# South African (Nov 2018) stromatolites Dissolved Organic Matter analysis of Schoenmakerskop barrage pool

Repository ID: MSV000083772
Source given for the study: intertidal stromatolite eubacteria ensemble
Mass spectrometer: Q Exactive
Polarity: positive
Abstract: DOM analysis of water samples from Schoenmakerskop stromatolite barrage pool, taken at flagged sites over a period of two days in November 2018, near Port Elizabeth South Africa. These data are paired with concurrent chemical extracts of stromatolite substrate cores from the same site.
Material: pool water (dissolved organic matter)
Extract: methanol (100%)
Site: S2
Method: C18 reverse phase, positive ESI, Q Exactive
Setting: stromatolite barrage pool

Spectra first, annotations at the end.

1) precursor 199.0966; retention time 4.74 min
(155.0703, 100) "C8H11O3+ (C2H4O lost)"; (97.0648, 90) "C6H9O+ (C4H6O3 lost)"; (109.0648, 39) "C7H9O+ (C3H6O3 lost)"; (95.0492, 35) "C6H7O+ (C4H8O3 lost)"; (83.0857, 31) "C6H11+ (C4H4O4 lost)"; (141.0546, 30) "C7H9O3+ (C3H6O lost)"; (163.0754, 27) "C10H11O2+ (2 H2O lost)"; (127.0753, 20) "C7H11O2+ (C3H4O2 lost)"; (107.0855, 19) "C8H11+ (C2H4O4 lost)"; (111.0804, 19) "C7H11O+ (C3H4O3 lost)"; (125.0961, 17) "C8H13O+ (C2H2O3 lost)"; (135.0804, 15) "C9H11O+ (CH2O2 + H2O lost)"; (181.0861, 15) "C10H13O3+ (H2O lost)"; (153.0910, 14) "C9H13O2+ (CH2O2 lost)"; (139.0753, 12) "C8H11O2+ (C2H4O2 lost)"; (93.0699, 12) "C7H9+ (C3H6O4 lost)"; (79.0544, 8) "C6H7+ (C4H8O4 lost)"; (83.0493, 7) "C5H7O+ (C5H8O3 lost)"; (199.0975, 7) "C10H15O4+ (precursor)"; (85.0649, 7) "C5H9O+ (C5H6O3 lost)"; (181.1218, 6); (140.0468, 6); (121.1012, 6); (121.0648, 5) "C8H9O+ (C2H6O3 lost)"; (163.1116, 5); (95.0855, 5) "C7H11+ (C3H4O4 lost)"; (145.1012, 4); (153.1273, 4)
2) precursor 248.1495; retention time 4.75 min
(199.0965, 100) "C10H15O4+ (CH7NO lost)"; (141.0546, 91); (97.0649, 39) "C6H9O+ (C5H13NO4 lost)"; (83.0857, 37) "C6H11+ (C5H11NO5 lost)"; (109.0649, 28) "C7H9O+ (C4H13NO4 lost)"; (153.0910, 15) "C9H13O2+ (C2H9NO3 lost)"; (125.0961, 12) "C8H13O+ (C3H9NO4 lost)"; (181.0859, 8) "C10H13O3+ (CH9NO2 lost)"; (171.1017, 7) "C9H15O3+ (C2H7NO2 lost)"; (107.0856, 7) "C8H11+ (C3H11NO5 lost)"; (163.0754, 6) "C10H11O2+ (CH11NO3 lost)"; (155.0703, 5) "C8H11O3+ (C3H11NO2 lost)"; (111.0804, 4)
3) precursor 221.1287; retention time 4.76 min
(161.1074, 100) "C10H13N2+ (C2H4O2 lost)"; (179.1179, 92) "C10H15N2O+ (C2H2O lost)"; (137.1073, 58) "C8H13N2+ (C4H4O2 lost)"
4) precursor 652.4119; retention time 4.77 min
(89.0598, 100) "C4H9O2+"; (133.0859, 65) "C6H13O3+"; (177.1122, 21) "C8H17O4+"; (87.0442, 13) "C4H7O2+"; (635.3807, 6); (131.0703, 5) "C6H11O3+"; (175.0962, 4) "C8H15O4+"; (221.1386, 3) "C10H21O5+"
5) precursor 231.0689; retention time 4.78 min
(214.0658, 100) "C10H14O3S+•"; (231.0684, 86) "C10H15O4S+ (precursor)"; (216.0452, 46) "C9H12O4S+•"; (199.0422, 21) "C9H11O3S+ (CH4O lost)"; (168.0781, 21) "C9H12O3+•"; (153.0547, 9) "C8H9O3+ (C2H6OS lost)"; (201.0215, 9) "C8H9O4S+ (C2H6 lost)"
6) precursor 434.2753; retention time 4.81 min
(236.1494, 100) "C10H22NO5+ (C11H18O3 lost)"; (402.2489, 84) "C20H36NO7+ (CH4O lost)"; (434.2759, 65) "C21H40NO8+ (precursor)"; (416.2638, 20) "C21H38NO7+ (H2O lost)"; (384.2382, 18) "C20H34NO6+ (CH6O2 lost)"; (144.1019, 12) "C7H14NO2+"; (121.1012, 6); (93.0700, 4); (417.1586, 3)
7) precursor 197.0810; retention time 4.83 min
(155.0703, 100) "C8H11O3+ (C2H2O lost)"; (140.0468, 54) "C7H8O3+•"; (179.1066, 43); (119.0856, 39) "C9H11+ (CH2O4 lost)"; (107.0856, 35) "C8H11+ (C2H2O4 lost)"; (133.1012, 25); (197.0822, 24) "C10H13O4+ (precursor)"; (123.0804, 20) "C8H11O+ (C2H2O3 lost)"; (151.0755, 19) "C9H11O2+ (CH2O2 lost)"; (151.1118, 16); (167.1067, 16); (161.0961, 13); (95.0492, 12) "C6H7O+ (C4H6O3 lost)"; (137.0961, 12); (93.0699, 10) "C7H9+ (C3H4O4 lost)"; (123.0441, 10) "C7H7O2+ (C3H6O2 lost)"; (105.0700, 10) "C8H9+ (C2H4O4 lost)"; (137.0598, 9) "C8H9O2+ (C2H4O2 lost)"; (147.0804, 9); (95.0856, 9) "C7H11+ (C3H2O4 lost)"; (121.1012, 8); (135.1169, 7); (179.0708, 7) "C10H11O3+ (H2O lost)"; (109.1012, 7) "C8H13+ (C2O4 lost)"; (109.0649, 7) "C7H9O+ (C3H4O3 lost)"; (81.0701, 7) "C6H9+ (C4H4O4 lost)"; (91.0543, 7) "C7H7+ (C3H6O4 lost)"; (165.0914, 5)
8) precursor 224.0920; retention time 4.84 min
(206.0812, 100) "C11H12NO3+ (H2O lost)"; (174.0550, 78) "C10H8NO2+ (CH6O2 lost)"; (192.0654, 69) "C10H10NO3+ (CH4O lost)"; (224.0916, 50) "C11H14NO4+ (precursor)"; (146.0600, 29) "C9H8NO+ (C2H6O3 lost)"; (119.0492, 19) "C8H7O+ (C3H7NO3 lost)"; (162.0550, 14) "C9H8NO2+ (C2H6O2 lost)"; (121.0284, 12) "C7H5O2+ (C4H9NO2 lost)"; (164.0701, 9) "C9H10NO2+ (C2H4O2 lost)"; (176.0707, 6) "C10H10NO2+ (CH4O2 lost)"; (164.1168, 6); (206.1232, 6); (178.0850, 4); (122.0683, 4); (154.0857, 4); (160.1203, 3); (178.1229, 3); (206.1535, 3); (83.0493, 3); (121.0648, 3); (136.0757, 3)
9) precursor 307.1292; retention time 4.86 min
(229.0975, 100) "C13H13N2O2+ (C2H6O3 lost)"; (247.1081, 59) "C13H15N2O3+ (C2H4O2 lost)"; (289.1186, 52) "C15H17N2O4+ (H2O lost)"; (271.1081, 25) "C15H15N2O3+ (2 H2O lost)"; (201.1024, 7) "C12H13N2O+ (C3H6O4 lost)"; (275.1391, 4); (289.1495, 3)
10) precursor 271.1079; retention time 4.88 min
(180.0807, 100) "C13H10N+ (C2H5NO3 lost)"; (210.0914, 71) "C14H12NO+ (CH3NO2 lost)"; (254.0813, 63) "C15H12NO3+ (NH3 lost)"; (182.0964, 20) "C13H12N+ (C2H3NO3 lost)"; (253.0972, 10) "C15H13N2O2+ (H2O lost)"; (208.0758, 7) "C14H10NO+ (CH5NO2 lost)"; (271.1087, 3) "C15H15N2O3+ (precursor)"
11) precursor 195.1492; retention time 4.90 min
(135.1168, 100) "C10H15+ (CH4N2O lost)"; (107.0856, 22) "C8H11+ (C3H8N2O lost)"; (195.1495, 20) "C11H19N2O+ (precursor)"; (93.0700, 15) "C7H9+ (C4H10N2O lost)"; (121.1012, 12); (177.0548, 10); (149.0962, 9) "C10H13O+ (CH6N2 lost)"; (145.0284, 7); (177.0910, 7); (135.0805, 4)
12) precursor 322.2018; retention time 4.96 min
(322.2025, 100) "C18H28NO4+ (precursor)"; (304.1905, 50) "C18H26NO3+ (H2O lost)"; (158.0965, 39) "C11H12N+ (C7H16O4 lost)"; (248.1281, 19) "C14H18NO3+ (C4H10O lost)"; (232.1697, 15) "C15H22NO+ (C3H6O3 lost)"; (189.1511, 13) "C13H19N+•"; (202.1589, 12) "C14H20N+ (C4H8O4 lost)"; (146.0964, 11) "C10H12N+ (C8H16O4 lost)"; (226.1589, 9) "C16H20N+ (C2H8O4 lost)"; (214.1591, 9) "C15H20N+ (C3H8O4 lost)"; (190.1590, 9) "C13H20N+ (C5H8O4 lost)"; (244.1695, 9) "C16H22NO+ (C2H6O3 lost)"; (230.1175, 9); (304.1181, 7); (176.1068, 7) "C11H14NO+ (C7H14O3 lost)"; (304.1565, 6); (277.1914, 6); (286.1804, 6) "C18H24NO2+ (2 H2O lost)"; (188.1430, 5) "C13H18N+ (C5H10O4 lost)"; (268.1688, 5) "C18H22NO+ (3 H2O lost)"; (188.1065, 5) "C12H14NO+ (C6H14O3 lost)"; (155.0340, 5) "C7H7O4+ (C11H21N lost)"; (127.0754, 4) "C7H11O2+ (C11H17NO2 lost)"; (151.0027, 4); (134.0965, 4) "C9H12N+ (C9H16O4 lost)"; (200.1428, 4) "C14H18N+ (C4H10O4 lost)"; (169.0495, 4) "C8H9O4+ (C10H19N lost)"; (290.1032, 4)
13) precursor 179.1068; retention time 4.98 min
(179.1064, 100) "C11H15O2+ (precursor)"; (133.1011, 39) "C10H13+ (CH2O2 lost)"; (161.0960, 22) "C11H13O+ (H2O lost)"; (107.0855, 20) "C8H11+ (C3H4O2 lost)"; (105.0699, 9) "C8H9+ (C3H6O2 lost)"; (93.0699, 9) "C7H9+ (C4H6O2 lost)"; (119.0855, 6) "C9H11+ (C2H4O2 lost)"; (91.0542, 5) "C7H7+ (C4H8O2 lost)"; (151.1118, 4) "C10H15O+ (CO lost)"; (121.0647, 4) "C8H9O+ (C3H6O lost)"; (137.0961, 4) "C9H13O+ (C2H2O lost)"; (95.0491, 3) "C6H7O+ (C5H8O lost)"; (133.0649, 3) "C9H9O+ (C2H6O lost)"; (109.0648, 2) "C7H9O+ (C4H6O lost)"; (135.1167, 2) "C10H15+ (CO2 lost)"; (137.0598, 2) "C8H9O2+ (C3H6 lost)"; (161.0598, 2); (109.1011, 2) "C8H13+ (C3H2O2 lost)"; (123.0803, 2) "C8H11O+ (C3H4O lost)"; (81.0700, 2) "C6H9+ (C5H6O2 lost)"; (123.1166, 2) "C9H15+ (C2O2 lost)"; (79.0544, 2) "C6H7+ (C5H8O2 lost)"; (151.0755, 2) "C9H11O2+ (C2H4 lost)"; (119.0491, 2) "C8H7O+ (C3H8O lost)"; (123.0441, 2); (95.0856, 1); (135.0803, 1); (136.0993, 1)
14) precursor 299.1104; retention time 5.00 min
(299.1101, 100) "C12H20NaO7+ (precursor)"; (213.0733, 37) "C8H14NaO5+ (C4H6O2 lost)"; (195.0627, 23) "C8H12NaO4+ (C4H8O3 lost)"; (127.0366, 4) "C4H8NaO3+ (C8H12O4 lost)"; (175.1200, 2); (158.0926, 2); (281.0937, 1)
15) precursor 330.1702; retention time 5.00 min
(107.0491, 100) "C7H7O+"; (136.0757, 30) "C8H10NO+ (C11H14O3 lost)"; (150.0914, 27) "C9H12NO+ (C10H12O3 lost)"; (312.1591, 25) "C19H22NO3+ (H2O lost)"; (132.1019, 20) "C6H14NO2+ (C13H10O2 lost)"; (145.0648, 18) "C10H9O+ (C9H15NO3 lost)"; (330.1702, 18) "C19H24NO4+ (precursor)"; (239.1068, 13) "C16H15O2+ (C3H9NO2 lost)"; (256.1331, 11) "C16H18NO2+ (C3H6O2 lost)"; (206.1176, 7) "C12H16NO2+ (C7H8O2 lost)"; (192.1017, 5) "C11H14NO2+ (C8H10O2 lost)"; (274.1439, 5) "C16H20NO3+ (C3H4O lost)"; (133.0648, 4) "C9H9O+ (C10H15NO3 lost)"
16) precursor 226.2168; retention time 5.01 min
(226.2166, 100) "C14H28NO+ (precursor)"; (90.0914, 68) "C4H12NO+ (C10H16 lost)"; (158.1540, 53) "C9H20NO+ (C5H8 lost)"; (156.1384, 18) "C9H18NO+ (C5H10 lost)"; (102.0914, 10) "C5H12NO+ (C9H16 lost)"; (194.0809, 6); (84.0809, 4) "C5H10N+ (C9H18O lost)"; (166.0851, 3); (180.1749, 3) "C12H22N+ (C2H6O lost)"; (118.0417, 3); (88.0758, 2); (152.0702, 2)
17) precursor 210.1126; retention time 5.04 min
(164.1070, 100) "C10H14NO+ (CH2O2 lost)"; (136.1121, 21) "C9H14N+ (C2H2O3 lost)"; (210.1120, 21) "C11H16NO3+ (precursor)"; (192.1016, 6) "C11H14NO2+ (H2O lost)"; (138.0913, 5) "C8H12NO+ (C3H4O2 lost)"; (119.0855, 4); (121.1013, 3); (150.0911, 3)
18) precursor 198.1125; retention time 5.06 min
(124.0757, 100) "C7H10NO+ (C3H6O2 lost)"; (198.1122, 43) "C10H16NO3+ (precursor)"; (138.0913, 18) "C8H12NO+ (C2H4O2 lost)"; (166.0863, 13) "C9H12NO2+ (CH4O lost)"; (152.1069, 5) "C9H14NO+ (CH2O2 lost)"
19) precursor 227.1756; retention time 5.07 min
(195.1491, 100) "C11H19N2O+ (CH4O lost)"; (113.0709, 73) "C5H9N2O+ (C7H14O lost)"; (227.1764, 66) "C12H23N2O2+ (precursor)"; (123.0804, 63) "C8H11O+ (C4H12N2O lost)"; (149.0962, 55) "C10H13O+ (C2H10N2O lost)"; (121.1012, 48); (107.0856, 43) "C8H11+ (C4H12N2O2 lost)"; (167.0703, 36); (169.0859, 33); (109.0648, 31) "C7H9O+ (C5H14N2O lost)"; (163.1118, 30) "C11H15O+ (CH8N2O lost)"; (99.0441, 30) "C5H7O2+ (C7H16N2 lost)"; (191.1067, 30); (209.1169, 29); (135.0803, 29) "C9H11O+ (C3H12N2O lost)"; (167.1068, 27) "C10H15O2+ (C2H8N2 lost)"; (93.0700, 24) "C7H9+ (C5H14N2O2 lost)"; (209.0815, 22); (133.1012, 21) "C10H13+ (C2H10N2O2 lost)"; (135.1168, 21) "C10H15+ (C2H8N2O2 lost)"; (81.0701, 21) "C6H9+ (C6H14N2O2 lost)"; (153.0910, 19) "C9H13O2+ (C3H10N2 lost)"; (149.0598, 19); (97.0648, 19) "C6H9O+ (C6H14N2O lost)"; (209.1528, 19); (139.0866, 18) "C7H11N2O+ (C5H12O lost)"; (125.0961, 18) "C8H13O+ (C4H10N2O lost)"; (95.0855, 18) "C7H11+ (C5H12N2O2 lost)"
20) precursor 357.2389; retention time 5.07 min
(357.2385, 100) "C18H33N2O5+ (precursor)"; (296.1857, 17) "C16H26NO4+ (C2H7NO lost)"; (278.1751, 17) "C16H24NO3+ (C2H9NO2 lost)"; (339.2280, 11) "C18H31N2O4+ (H2O lost)"; (250.1801, 4) "C15H24NO2+ (C3H9NO3 lost)"; (268.1906, 3) "C15H26NO3+ (C3H7NO2 lost)"; (329.2434, 2) "C17H33N2O4+ (CO lost)"; (200.1154, 1); (136.0757, 1) "C8H10NO+"; (321.2170, 1) "C18H29N2O3+ (2 H2O lost)"; (110.0600, 1) "C6H8NO+"; (309.2172, 1) "C17H29N2O3+ (CH4O2 lost)"; (260.1647, 1); (311.2335, 1)
21) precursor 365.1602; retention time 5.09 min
(365.1582, 100) "C19H25O7+ (precursor)"; (347.1496, 85) "C19H23O6+ (H2O lost)"; (301.1439, 64) "C18H21O4+ (CH2O2 + H2O lost)"; (217.0859, 56) "C13H13O3+ (C6H12O4 lost)"; (121.0647, 51) "C8H9O+"; (259.1330, 50) "C16H19O3+ (C3H6O4 lost)"; (329.1388, 48) "C19H21O5+ (2 H2O lost)"; (283.1330, 32) "C18H19O3+ (CH6O4 lost)"; (285.1490, 28) "C18H21O3+ (CH4O4 lost)"; (269.1176, 28) "C17H17O3+ (C2H8O4 lost)"; (319.1544, 27) "C18H23O5+ (CH2O2 lost)"; (167.0706, 27) "C9H11O3+ (C10H14O4 lost)"; (241.1222, 23) "C16H17O2+ (C3H8O5 lost)"; (139.0753, 23) "C8H11O2+"; (255.1378, 23) "C17H19O2+ (C2H6O5 lost)"; (287.1283, 21) "C17H19O4+ (C2H6O3 lost)"; (347.1124, 19); (311.1272, 18) "C19H19O4+ (3 H2O lost)"; (199.1115, 17) "C14H15O+ (C5H10O6 lost)"; (93.0700, 17) "C7H9+"; (109.0648, 17) "C7H9O+"; (135.0808, 17) "C9H11O+"; (123.0805, 17) "C8H11O+"; (329.1758, 16); (189.0908, 16) "C12H13O2+ (C7H12O5 lost)"; (111.0805, 16) "C7H11O+"; (151.0756, 16) "C9H11O2+"; (213.1274, 15) "C15H17O+ (C4H8O6 lost)"
22) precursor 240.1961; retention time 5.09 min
(104.0706, 100) "C4H10NO2+ (C10H16 lost)"; (240.1960, 72) "C14H26NO2+ (precursor)"; (172.1332, 53) "C9H18NO2+ (C5H8 lost)"; (87.0442, 27) "C4H7O2+ (C10H19N lost)"; (86.0602, 13) "C4H8NO+ (C10H18O lost)"; (170.1176, 11) "C9H16NO2+ (C5H10 lost)"; (116.0706, 10) "C5H10NO2+ (C9H16 lost)"; (98.0601, 7) "C5H8NO+ (C9H18O lost)"; (222.2217, 6)

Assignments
1 (199.0966): The ion is C10H15O4+.
2 (248.1495): C11H22NO5+; most likely C11H18O5 as [M+NH4]+. No structure assigned.
3 (221.1287): C12H17N2O2+; most likely C12H16N2O2 as [M+H]+. No structure assigned. Likely class: Benzene and substituted derivatives.
Structure candidates for C12H16N2O2 [M+H]+, most likely first: N-(2-acetamido-4,5-dimethylphenyl)acetamide, CC(=O)Nc1cc(C)c(C)cc1NC(C)=O, p=30% | something else, p=70%
4 (652.4119): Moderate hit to HO-PEG14-OH, OCCOCCOCCOCCOCCOCCOCCOCCOCCOCCOCCOCCOCCOCCO; C28H58O15 as [M+NH4]+. The formula is firmer than the structure.
5 (231.0689): C10H15O4S+; most likely C10H14O4S as [M+H]+. No structure assigned. Likely class: Benzene and substituted derivatives.
Structure candidates for C10H14O4S [M+H]+, most likely first: 1,2,3-trimethoxy-5-methylsulfinylbenzene, COc1cc(S(C)=O)cc(OC)c1OC, p=14% | COc1cc(OC)c([S+](C)[O-])cc1OC (in silico), p=9% | COc1cc([S+](C)[O-])c(C)c(O)c1OC (in silico), p=3% | something else, p=74%
6 (434.2753): The ion is C21H40NO8+.
7 (197.0810): C10H13O4+; most likely C10H12O4 as [M+H]+. No structure assigned.
Structure candidates for C10H12O4 [M+H]+, most likely first: 3',5'-Dimethoxy-4'-hydroxyacetophenone, COc1cc(C(C)=O)cc(OC)c1O, p=15% | 1-(3-hydroxy-4,5-dimethoxyphenyl)ethanone, COc1cc(C(C)=O)cc(O)c1OC, p=4% | something else, p=81%
8 (224.0920): C11H14NO4+; most likely C11H13NO4 as [M+H]+. No structure assigned.
Structure candidates for C11H13NO4 [M+H]+, most likely first: COC(=O)C1=CNC2OCC3(O)C=CC1C23, p=23% | COC(=O)C(CO)N=Cc1ccc(O)cc1, p=9% | COC(=O)C(CO)N=Cc1ccccc1O, p=5% | something else, p=63%
9 (307.1292): C15H19N2O5+; most likely C15H18N2O5 as [M+H]+. No structure assigned.
10 (271.1079): Level 2: 10,11-Dihydro-10,11-dihydroxycarbamazepine | C15H14N2O3 | [M+H]+ | NC(=O)N1c2ccccc2C(O)C(O)c2ccccc21 May be an in-source fragment of 9.
11 (195.1492): The ion is C11H19N2O+.
12 (322.2018): The ion is C18H28NO4+.
13 (179.1068): The ion is C11H15O2+.
14 (299.1104): C12H20NaO7+; most likely C12H20O7 as [M+Na]+. No structure assigned.
Structure candidates for C12H20O7 [M+Na]+, most likely first: 3R-[3R-(3R-Hydroxybutyryloxy)-butyryloxy)buteric acid, CC(O)CC(=O)OC(C)CC(=O)OC(C)CC(=O)O, p=49% | something else, p=51%
15 (330.1702): C19H24NO4+; most likely C19H23NO4 as [M+H]+. No structure assigned. Likely class: Benzene and substituted derivatives.
Structure candidates for C19H23NO4 [M+H]+, most likely first: CCC(=O)NC(Cc1ccc(O)cc1)C(O)Cc1ccc(O)cc1 (in silico), p=10% | something else, p=90%
16 (226.2168): The ion is C14H28NO+.
17 (210.1126): C11H16NO3+; most likely C11H15NO3 as [M+H]+. No structure assigned.
18 (198.1125): C10H16NO3+; most likely C10H15NO3 as [M+H]+. No structure assigned.
19 (227.1756): C12H23N2O2+; most likely C12H22N2O2 as [M+H]+. No structure assigned.
20 (357.2389): The ion is C18H33N2O5+.
21 (365.1602): C19H25O7+; most likely C19H24O7 as [M+H]+. No structure assigned.
22 (240.1961): The ion is C14H26NO2+.
